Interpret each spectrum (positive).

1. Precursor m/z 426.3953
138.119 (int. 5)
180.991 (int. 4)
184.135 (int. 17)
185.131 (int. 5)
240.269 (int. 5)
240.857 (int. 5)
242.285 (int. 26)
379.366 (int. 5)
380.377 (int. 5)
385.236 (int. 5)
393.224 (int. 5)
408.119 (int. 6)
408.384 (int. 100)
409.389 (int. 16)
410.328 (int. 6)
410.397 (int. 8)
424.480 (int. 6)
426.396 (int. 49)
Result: Likely formula C26H51NO3 ([M+H]+, ion C26H52NO3+). Class: Fatty Acyls. Estimated probability 0.90. tR 7.7 min.
Ranked candidates for C26H51NO3 [M+H]+: 18% CCCCCCCCCCCCCCCCNC(=O)CCCCCCCCC(=O)O (in silico) | 82% other
Peaks: 184.135: C10H18NO2+ | 240.269: C16H34N+ | 242.285: C16H36N+ | 408.384: C26H50NO2+ (loss of H2O) | 426.396: precursor

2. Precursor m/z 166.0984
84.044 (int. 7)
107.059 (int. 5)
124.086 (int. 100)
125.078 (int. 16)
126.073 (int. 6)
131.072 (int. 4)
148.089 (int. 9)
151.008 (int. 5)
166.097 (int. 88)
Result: Likely formula C8H11N3O ([M+H]+, ion C8H12N3O+). Class: Organonitrogen compounds. Estimated probability 0.94. tR 9.2 min.
Ranked candidates for C8H11N3O [M+H]+: 5% N-(4,6-dimethylpyrimidin-2-yl)acetamide, CC(=O)Nc1nc(C)cc(C)n1 | 5% N-(2,5-dimethylpyrimidin-4-yl)acetamide, CC(=O)Nc1nc(C)ncc1C (in silico) | 90% other
Peaks: 84.044: C4H6NO+ (loss of C4H6N2) | 107.059: C6H7N2+ (loss of C2H5NO) | 124.086: C6H10N3+ (loss of C2H2O) | 166.097: precursor

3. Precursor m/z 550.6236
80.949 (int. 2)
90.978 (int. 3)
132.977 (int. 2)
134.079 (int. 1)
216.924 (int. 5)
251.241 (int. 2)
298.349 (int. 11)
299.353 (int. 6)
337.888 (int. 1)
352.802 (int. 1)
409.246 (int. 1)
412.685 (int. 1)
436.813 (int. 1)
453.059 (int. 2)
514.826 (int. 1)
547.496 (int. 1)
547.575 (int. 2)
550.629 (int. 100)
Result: Unknown. tR 9.2 min.

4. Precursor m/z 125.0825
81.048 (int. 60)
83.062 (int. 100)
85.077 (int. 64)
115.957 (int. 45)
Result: Likely formula C5H8N4 ([M+H]+, ion C5H9N4+). Estimated probability 0.92. tR 7.6 min.
Ranked candidates for C5H8N4 [M+H]+: 5% 1-cyano-1-cyclopropylguanidine, N#CN(C(=N)N)C1CC1 | 5% 5,6-dimethyl-1,2,4-triazin-3-amine, Cc1nnc(N)nc1C | 3% 1-cyano-1-prop-2-enylguanidine, C=CCN(C#N)C(=N)N | 87% other
Peaks: 83.062: C4H7N2+ (loss of CH2N2) | 85.077: C4H9N2+ (loss of CN2)

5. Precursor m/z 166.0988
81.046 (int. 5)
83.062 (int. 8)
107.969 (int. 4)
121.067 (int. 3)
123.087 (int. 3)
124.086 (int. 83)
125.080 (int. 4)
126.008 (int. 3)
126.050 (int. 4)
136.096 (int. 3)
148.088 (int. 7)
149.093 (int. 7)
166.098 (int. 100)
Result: Likely formula C8H11N3O ([M+H]+, ion C8H12N3O+). Class: Organonitrogen compounds. Estimated probability 0.94. tR 9.9 min.
Ranked candidates for C8H11N3O [M+H]+: 5% N-(4,6-dimethylpyrimidin-2-yl)acetamide, CC(=O)Nc1nc(C)cc(C)n1 | 5% N-(2,5-dimethylpyrimidin-4-yl)acetamide, CC(=O)Nc1nc(C)ncc1C (in silico) | 90% other
Peaks: 81.046: C4H5N2+ (loss of C4H7NO) | 83.062: C4H7N2+ (loss of C4H5NO) | 124.086: C6H10N3+ (loss of C2H2O) | 148.088: C8H10N3+ (loss of H2O) | 166.098: precursor

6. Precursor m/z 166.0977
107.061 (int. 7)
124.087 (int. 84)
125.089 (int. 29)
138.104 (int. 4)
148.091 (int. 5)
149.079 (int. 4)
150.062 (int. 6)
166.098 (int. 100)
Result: Likely formula C8H11N3O ([M+H]+, ion C8H12N3O+). Class: Organonitrogen compounds. Estimated probability 0.96. tR 8.5 min.
Ranked candidates for C8H11N3O [M+H]+: 5% N-(4,6-dimethylpyrimidin-2-yl)acetamide, CC(=O)Nc1nc(C)cc(C)n1 | 5% N-(2,5-dimethylpyrimidin-4-yl)acetamide, CC(=O)Nc1nc(C)ncc1C (in silico) | 90% other
Peaks: 107.061: C6H7N2+ (loss of C2H5NO) | 124.087: C6H10N3+ (loss of C2H2O) | 138.104: C7H12N3+ (loss of CO) | 166.098: precursor

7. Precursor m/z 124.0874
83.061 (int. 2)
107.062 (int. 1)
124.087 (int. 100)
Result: Ion formula C6H10N3+; adduct and structure open. Estimated probability 1.00. tR 9.0 min.
Peaks: 83.061: C4H7N2+ (loss of C2H3N) | 124.087: precursor

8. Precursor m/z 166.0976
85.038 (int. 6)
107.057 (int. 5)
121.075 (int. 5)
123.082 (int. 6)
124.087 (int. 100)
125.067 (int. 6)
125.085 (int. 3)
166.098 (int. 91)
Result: Likely formula C8H11N3O ([M+H]+, ion C8H12N3O+). Class: Organonitrogen compounds. Estimated probability 0.98. tR 8.4 min.
Ranked candidates for C8H11N3O [M+H]+: 5% N-(4,6-dimethylpyrimidin-2-yl)acetamide, CC(=O)Nc1nc(C)cc(C)n1 | 5% N-(2,5-dimethylpyrimidin-4-yl)acetamide, CC(=O)Nc1nc(C)ncc1C (in silico) | 90% other
Peaks: 121.075: C7H9N2+ (loss of CH3NO) | 124.087: C6H10N3+ (loss of C2H2O) | 166.098: precursor

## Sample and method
Mass spectrometer: impact
Sample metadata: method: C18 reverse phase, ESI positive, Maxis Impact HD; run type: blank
Study: Malawi Legume Study
